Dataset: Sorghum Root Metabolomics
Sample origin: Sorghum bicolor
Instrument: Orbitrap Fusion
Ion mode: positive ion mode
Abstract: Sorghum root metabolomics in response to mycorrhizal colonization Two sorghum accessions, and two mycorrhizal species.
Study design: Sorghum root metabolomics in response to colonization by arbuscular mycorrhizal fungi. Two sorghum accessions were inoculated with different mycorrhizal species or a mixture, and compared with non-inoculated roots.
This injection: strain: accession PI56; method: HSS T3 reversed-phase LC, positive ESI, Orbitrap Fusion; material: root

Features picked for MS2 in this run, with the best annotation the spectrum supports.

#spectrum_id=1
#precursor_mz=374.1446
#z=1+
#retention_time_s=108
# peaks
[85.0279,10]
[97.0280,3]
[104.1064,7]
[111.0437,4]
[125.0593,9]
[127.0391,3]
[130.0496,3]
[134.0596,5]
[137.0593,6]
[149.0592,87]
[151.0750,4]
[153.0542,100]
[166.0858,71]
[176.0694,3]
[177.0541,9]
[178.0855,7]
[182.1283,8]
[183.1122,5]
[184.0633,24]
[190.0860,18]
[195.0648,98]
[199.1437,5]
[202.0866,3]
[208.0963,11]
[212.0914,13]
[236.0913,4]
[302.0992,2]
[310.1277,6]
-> The ion is C16H24NO9+. (p = 1.00).
Fragment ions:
- 85.0279 = C4H5O2+
- 104.1064 = C5H14NO+
- 111.0437 = C6H7O2+
- 125.0593 = C7H9O2+
- 134.0596 = C8H8NO+
- 137.0593 = C8H9O2+
- 149.0592 = C9H9O2+
- 153.0542 = C8H9O3+
- 166.0858 = C9H12NO2+
- 177.0541 = C10H9O3+
- 178.0855 = C10H12NO2+
- 190.0860 = C11H12NO2+
- 195.0648 = C10H11O4+
- 208.0963 = C11H14NO3+
- 212.0914 = C10H14NO4+
- 310.1277 = C15H20NO6+ (loss of CH2O2 + H2O)

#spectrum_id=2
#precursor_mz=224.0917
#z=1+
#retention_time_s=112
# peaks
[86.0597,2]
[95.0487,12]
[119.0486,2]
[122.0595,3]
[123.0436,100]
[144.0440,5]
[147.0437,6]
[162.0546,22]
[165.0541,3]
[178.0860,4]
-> Likely formula C11H13NO4 ([M+H]+, ion C11H14NO4+). (p = 0.96).
Fragment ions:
- 95.0487 = C6H7O+
- 123.0436 = C7H7O2+
- 144.0440 = C9H6NO+ (loss of C2H8O3)
- 147.0437 = C9H7O2+ (loss of C2H7NO2)
- 162.0546 = C9H8NO2+ (loss of C2H6O2)
- 178.0860 = C10H12NO2+ (loss of CH2O2)

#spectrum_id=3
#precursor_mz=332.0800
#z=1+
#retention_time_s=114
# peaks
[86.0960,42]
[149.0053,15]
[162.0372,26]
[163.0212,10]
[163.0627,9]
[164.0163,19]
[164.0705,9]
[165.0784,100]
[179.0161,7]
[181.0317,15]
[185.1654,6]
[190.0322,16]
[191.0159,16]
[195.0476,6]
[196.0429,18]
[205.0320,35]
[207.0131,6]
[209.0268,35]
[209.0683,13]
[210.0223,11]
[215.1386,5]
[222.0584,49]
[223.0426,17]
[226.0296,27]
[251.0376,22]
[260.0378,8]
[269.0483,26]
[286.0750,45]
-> Likely formula C13H17NO7S ([M+H]+, ion C13H18NO7S+). Likely class: Carboxylic acids and derivatives. (p = 0.91).
Fragment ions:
- 86.0960 = C5H12N+
- 149.0053 = C8H5OS+
- 162.0372 = C9H8NS+
- 163.0212 = C9H7OS+
- 164.0163 = C8H6NOS+
- 164.0705 = C9H10NO2+
- 165.0784 = C9H11NO2+•
- 179.0161 = C9H7O2S+
- 181.0317 = C9H9O2S+
- 190.0322 = C10H8NOS+
- 191.0159 = C10H7O2S+
- 195.0476 = C10H11O2S+
- 196.0429 = C9H10NO2S+
- 205.0320 = C11H9O2S+
- 209.0268 = C10H9O3S+
- 209.0683 = C10H11NO4+•
- 222.0584 = C11H12NO2S+
Chance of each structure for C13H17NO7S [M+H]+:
- COc1cc(CC(N)C(=O)O)cc(SCC(O)C(=O)O)c1O (in silico) (12%)
- COc1c(O)cc(CC(N)C(=O)O)cc1SCC(O)C(=O)O (in silico) (6%)
- other (82%)

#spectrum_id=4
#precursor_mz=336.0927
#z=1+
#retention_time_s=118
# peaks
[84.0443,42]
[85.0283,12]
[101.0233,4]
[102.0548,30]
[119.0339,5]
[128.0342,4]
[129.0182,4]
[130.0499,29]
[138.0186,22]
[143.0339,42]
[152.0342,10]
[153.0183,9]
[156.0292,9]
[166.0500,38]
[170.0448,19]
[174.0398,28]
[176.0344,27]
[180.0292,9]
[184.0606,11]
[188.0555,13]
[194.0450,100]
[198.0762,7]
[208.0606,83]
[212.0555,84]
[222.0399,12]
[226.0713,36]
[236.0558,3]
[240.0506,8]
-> Likely formula C12H17NO10 ([M+H]+, ion C12H18NO10+). (p = 0.99).
Fragment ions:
- 84.0443 = C4H6NO+
- 85.0283 = C4H5O2+
- 102.0548 = C4H8NO2+
- 119.0339 = C4H7O4+
- 128.0342 = C5H6NO3+
- 130.0499 = C5H8NO3+
- 138.0186 = C6H4NO3+
- 143.0339 = C6H7O4+
- 152.0342 = C7H6NO3+
- 153.0183 = C7H5O4+
- 156.0292 = C6H6NO4+
- 166.0500 = C8H8NO3+
- 170.0448 = C7H8NO4+
- 174.0398 = C6H8NO5+
- 176.0344 = C9H6NO3+
- 180.0292 = C8H6NO4+
- 184.0606 = C8H10NO4+
- 188.0555 = C7H10NO5+
- 194.0450 = C9H8NO4+
- 198.0762 = C9H12NO4+
- 208.0606 = C10H10NO4+
- 212.0555 = C9H10NO5+
Chance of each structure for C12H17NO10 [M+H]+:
- COC(=O)CC(O)(CC(=O)O)C(=O)NC(CCC(=O)O)C(=O)O (in silico) (8%)
- COC(=O)C(O)(CC(=O)O)CC(=O)NC(CCC(=O)O)C(=O)O (in silico) (7%)
- other (85%)

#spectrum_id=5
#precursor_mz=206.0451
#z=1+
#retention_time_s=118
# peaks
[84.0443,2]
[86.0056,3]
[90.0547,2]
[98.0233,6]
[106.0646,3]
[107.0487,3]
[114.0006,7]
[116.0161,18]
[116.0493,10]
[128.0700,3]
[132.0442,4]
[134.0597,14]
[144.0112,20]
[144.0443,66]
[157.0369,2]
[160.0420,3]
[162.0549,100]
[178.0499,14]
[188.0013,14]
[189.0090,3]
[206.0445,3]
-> Likely formula C10H7NO4 ([M+H]+, ion C10H8NO4+). Likely class: Quinolines and derivatives. (p = 0.95).
Fragment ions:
- 98.0233 = C4H4NO2+
- 116.0493 = C8H6N+ (loss of C2H2O4)
- 132.0442 = C8H6NO+ (loss of C2H2O3)
- 134.0597 = C8H8NO+ (loss of C2O3)
- 144.0443 = C9H6NO+ (loss of CH2O3)
- 162.0549 = C9H8NO2+ (loss of CO2)
- 178.0499 = C9H8NO3+ (loss of CO)
- 206.0445 = C10H8NO4+ precursor

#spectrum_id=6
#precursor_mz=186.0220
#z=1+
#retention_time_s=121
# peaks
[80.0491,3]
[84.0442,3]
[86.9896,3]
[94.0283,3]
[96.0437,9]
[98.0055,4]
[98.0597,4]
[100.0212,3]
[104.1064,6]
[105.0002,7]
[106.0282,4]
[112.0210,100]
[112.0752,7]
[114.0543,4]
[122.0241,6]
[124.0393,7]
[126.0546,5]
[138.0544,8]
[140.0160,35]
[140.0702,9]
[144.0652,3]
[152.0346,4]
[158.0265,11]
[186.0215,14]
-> The ion is C7H8NO3S+. (p = 1.00).
Fragment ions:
- 96.0437 = C5H6NO+ (loss of C2H2O2S)
- 98.0055 = C4H4NS+ (loss of C3H4O3)
- 98.0597 = C5H8NO+ (loss of C2O2S)
- 105.0002 = C3H5O2S+ (loss of C4H3NO)
- 112.0210 = C5H6NS+ (loss of C2H2O3)
- 122.0241 = C6H4NO2+ (loss of CH4OS)
- 124.0393 = C6H6NO2+ (loss of CH2OS)
- 126.0546 = C6H8NO2+ (loss of COS)
- 138.0544 = C7H8NO2+ (loss of OS)
- 140.0160 = C6H6NOS+ (loss of CH2O2)
- 158.0265 = C6H8NO2S+ (loss of CO)
- 186.0215 = C7H8NO3S+ precursor

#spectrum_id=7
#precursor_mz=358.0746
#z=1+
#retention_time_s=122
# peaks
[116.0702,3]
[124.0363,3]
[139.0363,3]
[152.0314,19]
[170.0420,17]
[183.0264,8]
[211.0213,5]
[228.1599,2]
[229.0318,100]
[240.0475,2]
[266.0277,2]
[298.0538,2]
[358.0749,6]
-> Likely formula C12H17NO10 ([M+Na]+, ion C12H17NNaO10+). Likely class: Carboxylic acids and derivatives. (p = 0.98).
Fragment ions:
- 152.0314 = C5H7NNaO3+
- 170.0420 = C5H9NNaO4+
- 183.0264 = C6H8NaO5+
- 211.0213 = C7H8NaO6+
- 229.0318 = C7H10NaO7+
- 358.0749 = C12H17NNaO10+ precursor
Chance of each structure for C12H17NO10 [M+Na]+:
- COC(=O)CC(O)(CC(=O)O)C(=O)NC(CCC(=O)O)C(=O)O (in silico) (13%)
- COC(=O)C(O)(CC(=O)O)CC(=O)NC(CCC(=O)O)C(=O)O (in silico) (9%)
- other (78%)

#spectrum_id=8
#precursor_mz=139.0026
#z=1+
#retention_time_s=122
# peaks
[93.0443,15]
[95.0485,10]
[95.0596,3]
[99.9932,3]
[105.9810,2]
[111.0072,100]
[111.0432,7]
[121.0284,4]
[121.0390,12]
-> The ion is C6H3O4+. (p = 0.98).
Fragment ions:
- 111.0072 = C5H3O3+ (loss of CO)

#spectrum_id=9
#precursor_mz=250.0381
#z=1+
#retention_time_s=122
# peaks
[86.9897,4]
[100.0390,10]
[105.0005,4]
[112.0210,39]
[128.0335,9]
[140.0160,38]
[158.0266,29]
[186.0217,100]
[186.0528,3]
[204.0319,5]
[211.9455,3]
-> Likely formula C8H11NO6S ([M+H]+, ion C8H12NO6S+). (p = 0.97).
Fragment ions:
- 86.9897 = C3H3OS+
- 100.0390 = C4H6NO2+
- 112.0210 = C5H6NS+
- 128.0335 = C5H6NO3+
- 140.0160 = C6H6NOS+
- 158.0266 = C6H8NO2S+ (loss of C2H4O4)
- 186.0217 = C7H8NO3S+ (loss of CH2O2 + H2O)
- 204.0319 = C7H10NO4S+ (loss of CH2O2)
Chance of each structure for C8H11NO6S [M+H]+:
- 2-(2-carboxyethyl)-1,3-thiazolidine-2,4-dicarboxylic acid, O=C(O)CCC1(C(=O)O)NC(C(=O)O)CS1 (30%)
- O=C(O)CCC(=NC(CS)C(=O)O)C(=O)O (in silico) (6%)
- other (64%)

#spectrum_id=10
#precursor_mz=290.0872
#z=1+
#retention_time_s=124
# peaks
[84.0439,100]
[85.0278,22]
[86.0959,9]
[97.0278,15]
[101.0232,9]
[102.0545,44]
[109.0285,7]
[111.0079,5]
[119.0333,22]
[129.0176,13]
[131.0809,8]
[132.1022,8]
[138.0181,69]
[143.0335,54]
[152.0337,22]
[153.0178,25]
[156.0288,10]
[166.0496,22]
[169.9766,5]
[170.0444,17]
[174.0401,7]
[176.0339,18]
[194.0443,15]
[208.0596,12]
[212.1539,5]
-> The ion is C11H16NO8+. (p = 0.93).
Fragment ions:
- 84.0439 = C4H6NO+
- 85.0278 = C4H5O2+
- 86.0959 = C5H12N+
- 97.0278 = C5H5O2+
- 101.0232 = C4H5O3+
- 102.0545 = C4H8NO2+
- 109.0285 = C6H5O2+
- 111.0079 = C5H3O3+
- 119.0333 = C4H7O4+
- 129.0176 = C5H5O4+
- 138.0181 = C6H4NO3+
- 143.0335 = C6H7O4+
- 152.0337 = C7H6NO3+
- 153.0178 = C7H5O4+
- 156.0288 = C6H6NO4+
- 166.0496 = C8H8NO3+
- 170.0444 = C7H8NO4+
- 176.0339 = C9H6NO3+
- 194.0443 = C9H8NO4+ (loss of C2H8O4)
- 208.0596 = C10H10NO4+ (loss of CH6O4)

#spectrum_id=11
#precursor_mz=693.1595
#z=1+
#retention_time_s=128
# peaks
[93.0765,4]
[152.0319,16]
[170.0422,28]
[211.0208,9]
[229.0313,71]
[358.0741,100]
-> Likely formula C12H17NO10 ([2M+Na]+, ion C24H34N2NaO20+). This ion alone may not settle the call. (p = 0.91).
Fragment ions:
- 152.0319 = C5H7NNaO3+
- 170.0422 = C5H9NNaO4+
- 211.0208 = C7H8NaO6+
- 229.0313 = C7H10NaO7+
- 358.0741 = C12H17NNaO10+

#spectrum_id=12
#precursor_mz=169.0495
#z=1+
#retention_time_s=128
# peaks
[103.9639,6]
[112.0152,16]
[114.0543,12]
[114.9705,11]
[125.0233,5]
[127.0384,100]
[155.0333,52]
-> The ion is C8H9O4+. Possibly formed in the source. (p = 0.99).
Fragment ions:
- 112.0152 = C5H4O3+•
- 125.0233 = C6H5O3+ (loss of C2H4O)
- 127.0384 = C6H7O3+ (loss of C2H2O)
- 155.0333 = C7H7O4+ (loss of CH2)

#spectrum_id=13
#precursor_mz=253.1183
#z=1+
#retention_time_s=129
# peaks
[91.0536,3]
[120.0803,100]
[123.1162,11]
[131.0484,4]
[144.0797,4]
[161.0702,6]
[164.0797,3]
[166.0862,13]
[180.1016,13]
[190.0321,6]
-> Likely formula C12H16N2O4 ([M+H]+, ion C12H17N2O4+). (p = 0.93).
Fragment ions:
- 120.0803 = C8H10N+
- 123.1162 = C9H15+
- 161.0702 = C9H9N2O+ (loss of C3H8O3)
- 166.0862 = C9H12NO2+ (loss of C3H5NO2)
- 180.1016 = C10H14NO2+ (loss of C2H3NO2)
Chance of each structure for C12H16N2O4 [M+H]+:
- Ser-phe, NC(CO)C(=O)NC(Cc1ccccc1)C(=O)O (27%)
- other (73%)

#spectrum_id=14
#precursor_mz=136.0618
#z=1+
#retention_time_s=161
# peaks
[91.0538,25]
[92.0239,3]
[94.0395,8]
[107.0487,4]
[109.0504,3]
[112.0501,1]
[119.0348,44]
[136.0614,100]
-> The ion is C5H6N5+. (p = 1.00).
Fragment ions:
- 92.0239 = C4H2N3+ (loss of CH4N2)
- 94.0395 = C4H4N3+ (loss of CH2N2)
- 109.0504 = C4H5N4+ (loss of HCN)
- 119.0348 = C5H3N4+ (loss of NH3)
- 136.0614 = C5H6N5+ precursor

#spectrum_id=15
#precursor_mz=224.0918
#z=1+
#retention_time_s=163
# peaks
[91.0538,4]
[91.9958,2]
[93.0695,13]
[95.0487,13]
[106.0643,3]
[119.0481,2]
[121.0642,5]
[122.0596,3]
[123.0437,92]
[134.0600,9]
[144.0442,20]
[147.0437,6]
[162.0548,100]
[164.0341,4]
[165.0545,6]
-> Likely formula C11H13NO4 ([M+H]+, ion C11H14NO4+). (p = 0.92).
Fragment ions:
- 91.0538 = C7H7+
- 93.0695 = C7H9+
- 95.0487 = C6H7O+
- 121.0642 = C8H9O+
- 123.0437 = C7H7O2+
- 134.0600 = C8H8NO+ (loss of C3H6O3)
- 144.0442 = C9H6NO+ (loss of C2H8O3)
- 147.0437 = C9H7O2+ (loss of C2H7NO2)
- 162.0548 = C9H8NO2+ (loss of C2H6O2)
- 165.0545 = C9H9O3+ (loss of C2H5NO)

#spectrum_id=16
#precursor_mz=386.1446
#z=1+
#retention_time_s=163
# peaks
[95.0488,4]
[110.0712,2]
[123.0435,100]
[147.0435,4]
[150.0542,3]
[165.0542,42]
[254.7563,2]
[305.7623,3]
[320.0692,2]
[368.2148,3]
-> The ion is C17H24NO9+. (p = 0.99).
Fragment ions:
- 95.0488 = C6H7O+
- 123.0435 = C7H7O2+
- 165.0542 = C9H9O3+

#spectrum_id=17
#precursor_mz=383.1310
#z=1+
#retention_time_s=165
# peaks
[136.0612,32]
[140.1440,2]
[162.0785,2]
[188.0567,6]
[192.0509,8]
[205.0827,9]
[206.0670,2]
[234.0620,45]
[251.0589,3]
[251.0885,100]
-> Likely formula C14H18N6O7 ([M+H]+, ion C14H19N6O7+). (p = 0.99).
Fragment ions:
- 136.0612 = C5H6N5+
- 188.0567 = C8H6N5O+
- 192.0509 = C7H6N5O2+
- 205.0827 = C8H9N6O+
- 234.0620 = C9H8N5O3+
- 251.0885 = C9H11N6O3+
Chance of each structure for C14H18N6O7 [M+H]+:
- NC(=O)CC(Nc1ncnc2c1ncn2C1OC(CO)C(O)C1O)C(=O)O (in silico) (20%)
- NC(CC(=O)O)C(=O)Nc1ncnc2c1ncn2C1OC(CO)C(O)C1O (5%)
- other (75%)

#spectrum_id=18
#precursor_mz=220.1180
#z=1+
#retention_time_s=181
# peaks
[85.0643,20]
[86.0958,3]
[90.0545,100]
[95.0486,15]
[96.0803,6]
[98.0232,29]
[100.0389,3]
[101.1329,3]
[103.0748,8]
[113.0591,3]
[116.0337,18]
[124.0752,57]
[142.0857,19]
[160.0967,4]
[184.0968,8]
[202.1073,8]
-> Likely formula C9H17NO5 ([M+H]+, ion C9H18NO5+). (p = 0.97).
Fragment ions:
- 85.0643 = C5H9O+
- 90.0545 = C3H8NO2+
- 95.0486 = C6H7O+
- 96.0803 = C6H10N+
- 98.0232 = C4H4NO2+
- 103.0748 = C5H11O2+
- 116.0337 = C4H6NO3+
- 124.0752 = C7H10NO+ (loss of C2H8O4)
- 142.0857 = C7H12NO2+ (loss of C2H6O3)
- 184.0968 = C9H14NO3+ (loss of 2 H2O)
- 202.1073 = C9H16NO4+ (loss of H2O)
Chance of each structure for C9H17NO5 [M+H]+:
- pantothenic acid, CC(C)(CO)C(O)C(=O)NCCC(=O)O (42%)
- other (58%)

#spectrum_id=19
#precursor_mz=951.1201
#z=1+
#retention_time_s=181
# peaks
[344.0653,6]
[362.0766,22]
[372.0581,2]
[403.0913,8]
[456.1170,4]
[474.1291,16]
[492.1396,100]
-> No annotation.

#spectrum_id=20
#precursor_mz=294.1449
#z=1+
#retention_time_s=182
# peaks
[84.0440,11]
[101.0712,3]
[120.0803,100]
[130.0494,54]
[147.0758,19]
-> Likely formula C14H19N3O4 ([M+H]+, ion C14H20N3O4+). Likely class: Carboxylic acids and derivatives. (p = 0.99).
Fragment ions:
- 84.0440 = C4H6NO+
- 120.0803 = C8H10N+
- 130.0494 = C5H8NO3+
- 147.0758 = C5H11N2O3+
Chance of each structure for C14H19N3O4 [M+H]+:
- Phe-Gln, NC(=O)CCC(NC(=O)C(N)Cc1ccccc1)C(=O)O (35%)
- other (65%)

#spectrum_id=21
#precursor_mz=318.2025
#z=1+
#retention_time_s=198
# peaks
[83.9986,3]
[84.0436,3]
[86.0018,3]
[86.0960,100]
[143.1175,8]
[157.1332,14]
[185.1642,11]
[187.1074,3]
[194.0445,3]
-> Likely formula C14H27N3O5 ([M+H]+, ion C14H28N3O5+). (p = 0.93).
Fragment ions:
- 86.0960 = C5H12N+
- 143.1175 = C7H15N2O+
- 157.1332 = C8H17N2O+
- 185.1642 = C10H21N2O+

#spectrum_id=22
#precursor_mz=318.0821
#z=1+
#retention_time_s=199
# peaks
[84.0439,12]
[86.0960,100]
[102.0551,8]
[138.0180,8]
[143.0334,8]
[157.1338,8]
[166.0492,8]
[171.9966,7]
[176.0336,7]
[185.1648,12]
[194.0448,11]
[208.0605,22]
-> The ion is C12H16NO9+. This ion alone may not settle the call. (p = 0.96).
Fragment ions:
- 84.0439 = C4H6NO+
- 86.0960 = C5H12N+
- 102.0551 = C4H8NO2+
- 138.0180 = C6H4NO3+
- 143.0334 = C6H7O4+
- 166.0492 = C8H8NO3+
- 176.0336 = C9H6NO3+
- 194.0448 = C9H8NO4+
- 208.0605 = C10H10NO4+
